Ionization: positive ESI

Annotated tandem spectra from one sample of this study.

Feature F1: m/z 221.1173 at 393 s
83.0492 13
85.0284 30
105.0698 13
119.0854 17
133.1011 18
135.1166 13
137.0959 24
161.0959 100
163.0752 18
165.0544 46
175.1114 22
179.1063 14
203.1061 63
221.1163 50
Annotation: Fragments: 203.1061 C13H15O2+, 175.1114 C12H15O+, 165.0544 C9H9O3+, 161.0959 C11H13O+, 137.0959 C9H13O+, 85.0284 C4H5O2+. Composition C13H17O3+; not identified further.

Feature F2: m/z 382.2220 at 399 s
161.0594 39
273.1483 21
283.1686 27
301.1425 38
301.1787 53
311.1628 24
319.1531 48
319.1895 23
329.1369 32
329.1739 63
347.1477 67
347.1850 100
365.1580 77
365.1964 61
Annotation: Assigned ions: 347.1850 C20H27O5+, 329.1739 C20H25O4+. Likely formula C20H28O6 ([M+NH4]+, ion C20H32NO6+).

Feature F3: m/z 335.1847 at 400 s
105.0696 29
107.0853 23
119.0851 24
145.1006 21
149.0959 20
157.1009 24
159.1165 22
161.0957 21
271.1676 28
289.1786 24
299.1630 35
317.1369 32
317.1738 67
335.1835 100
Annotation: Fragment formulas: 317.1738 C19H25O4+, 299.1630 C19H23O3+. Composition C19H27O5+; not identified further.

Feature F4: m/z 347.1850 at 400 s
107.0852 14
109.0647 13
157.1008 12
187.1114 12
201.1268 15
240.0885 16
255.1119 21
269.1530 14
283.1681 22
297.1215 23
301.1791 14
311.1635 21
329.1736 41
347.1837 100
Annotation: Fragments: 329.1736 C20H25O4+, 311.1635 C20H23O3+, 301.1791 C19H25O3+, 283.1681 C19H23O2+, 269.1530 C18H21O2+, 201.1268 C14H17O+. Composition C20H27O5+; not identified further.

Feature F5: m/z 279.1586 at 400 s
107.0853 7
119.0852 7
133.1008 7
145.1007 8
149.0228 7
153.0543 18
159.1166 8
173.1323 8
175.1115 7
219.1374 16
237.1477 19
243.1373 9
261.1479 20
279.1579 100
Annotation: Likely formula C16H22O4 ([M+H]+, ion C16H23O4+).
